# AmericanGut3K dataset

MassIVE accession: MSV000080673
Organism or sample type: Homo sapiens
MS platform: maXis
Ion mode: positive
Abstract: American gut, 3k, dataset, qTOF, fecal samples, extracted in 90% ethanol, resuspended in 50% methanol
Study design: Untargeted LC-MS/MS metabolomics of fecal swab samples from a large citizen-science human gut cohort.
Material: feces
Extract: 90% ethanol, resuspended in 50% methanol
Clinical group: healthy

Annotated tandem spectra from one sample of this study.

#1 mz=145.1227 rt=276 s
+++ (> 40 %) | 145.121 [C8H17O2+ (precursor)]
++ (10–40 %) | 83.085 [C6H11+ (loss of C2H6O2)] 89.060 97.072 97.103 101.060 [C5H9O2+ (loss of C3H8)] 103.076 [C5H11O2+ (loss of C3H6)] 109.101 [C8H13+ (loss of 2 H2O)]
+ (≤ 10 %) | 117.074 122.019
Call: C8H17O2+; most likely C8H16O2 as [M+H]+. No structure assigned. Likely class: Fatty Acyls. (p = 0.95).
Ranked candidates for C8H16O2 [M+H]+: 47% octanoate, CCCCCCCC(=O)O; 12% 6-Methylheptanoic acid, CC(C)CCCCC(=O)O; 4% 5-Methylheptanoic acid, CCC(C)CCCC(=O)O; 37% none of these

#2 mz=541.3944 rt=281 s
+++ (> 40 %) | 117.091 [C6H13O2+] 175.134 [C9H19O3+]
++ (10–40 %) | 142.080 234.178 291.214 [C15H31O5+] 309.219 539.199 539.244
+ (≤ 10 %) | 117.067 148.925 197.077 198.013 233.104 233.173 [C12H25O4+] 239.104 261.077 267.755 286.931 292.220 353.159 447.341 480.202
Call: Best structure, with high confidence: PPG (9), CC(O)COC(C)COC(C)COC(C)COC(C)COC(C)COC(C)COC(C)COC(C)CO (C27H56O10, [M+H]+). Likely class: Organooxygen compounds. (p = 0.90).
Ranked candidates for C27H56O10 [M+H]+: 90% PPG (9), CC(O)COC(C)COC(C)COC(C)COC(C)COC(C)COC(C)COC(C)COC(C)CO; 10% none of these

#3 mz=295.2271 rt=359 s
+++ (> 40 %) | 277.216 [C18H29O2+ (loss of H2O)]
++ (10–40 %) | 79.054 [C6H7+] 81.070 [C6H9+] 110.104 123.117 [C9H15+] 148.117 161.134 176.123 190.111 221.192 223.172 259.203 [C18H27O+ (loss of 2 H2O)] 295.226 [C18H31O3+ (precursor)]
+ (≤ 10 %) | 95.085 [C7H11+] 97.100 125.059 [C7H9O2+] 133.102 [C10H13+] 159.115 193.166 195.143 222.192 278.229
Call: Ion formula C18H31O3+; adduct and structure open. (p = 0.99)

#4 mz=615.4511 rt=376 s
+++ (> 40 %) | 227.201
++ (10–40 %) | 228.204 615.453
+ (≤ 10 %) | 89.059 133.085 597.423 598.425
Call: Unknown.

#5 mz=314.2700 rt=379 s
+++ (> 40 %) | 86.096 [C5H12N+] 132.102 [C6H14NO2+]
++ (10–40 %) | 268.261 [C17H34NO+ (loss of CH2O2)] 312.220
+ (≤ 10 %) | 183.175 [C12H23O+] 296.264 314.266 [C18H36NO3+ (precursor)]
Call: C18H36NO3+; most likely C18H35NO3 as [M+H]+. No structure assigned. (p = 0.96).
Ranked candidates for C18H35NO3 [M+H]+: 30% 2-(dodecanoylamino)-4-methylpentanoic acid, CCCCCCCCCCCC(=O)NC(CC(C)C)C(=O)O; 70% none of these

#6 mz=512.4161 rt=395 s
+++ (> 40 %) | 89.060 [C4H9O2+] 133.087 495.389 [C26H55O8+ (loss of NH3)] 512.417 [C26H58NO8+ (precursor)]
++ (10–40 %) | 85.101 [C6H13+] 177.115 [C11H15NO+•] 221.136 [C10H21O5+] 327.203 [C14H31O8+] 496.395 497.405
+ (≤ 10 %) | 87.045 90.058 99.118 117.092 119.086 [C9H11+] 169.197 204.067 280.044 301.277 395.187 425.092 498.262
Call: Ion formula C26H58NO8+; adduct and structure open. Likely class: Organooxygen compounds. (p = 0.99)

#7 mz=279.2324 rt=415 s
+++ (> 40 %) | 279.232 [C18H31O2+ (precursor)]
++ (10–40 %) | 81.071 [C6H9+] 95.086 [C7H11+] 109.101 [C8H13+] 123.117 [C9H15+] 137.132 [C10H17+] 261.223
+ (≤ 10 %) | 83.084 [C6H11+] 93.073 97.102 124.122 131.084 [C10H11+] 133.104 138.138 151.148 [C11H19+] 161.129 165.163 [C12H21+] 173.136 195.137 [C12H19O2+ (loss of C6H12)] 205.160 209.153 [C13H21O2+ (loss of C5H10)] 237.187
Call: Ion formula C18H31O2+; adduct and structure open. Likely class: Fatty Acyls. (p = 1.00)

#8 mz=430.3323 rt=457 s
+++ (> 40 %) | 120.081 [C8H10N+] 166.087 [C9H12NO2+]
++ (10–40 %) | 121.085 281.113 309.284 428.304 428.331 430.334
+ (≤ 10 %) | 81.068 98.985 138.009 149.061 155.006 166.056 166.188 172.984 213.153 283.265 355.270 355.295 355.334 [C26H43+ (loss of CHNO3)] 428.123
Call: Ion formula C27H44NO3+; adduct and structure open. (p = 0.99)

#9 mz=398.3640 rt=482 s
+++ (> 40 %) | 132.102 [C6H14NO2+]
++ (10–40 %) | 86.095 [C5H12N+] 352.372 398.364 [C24H48NO3+ (precursor)]
+ (≤ 10 %) | 88.104 97.102 [C7H13+] 111.120 137.126 286.803 336.337 360.756
Call: C24H48NO3+; most likely C24H47NO3 as [M+H]+. No structure assigned. Likely class: Carboxylic acids and derivatives. (p = 0.96).
Ranked candidates for C24H47NO3 [M+H]+: 30% 4-methyl-2-(octadecanoylamino)pentanoic acid, CCCCCCCCCCCCCCCCCC(=O)NC(CC(C)C)C(=O)O; 70% none of these
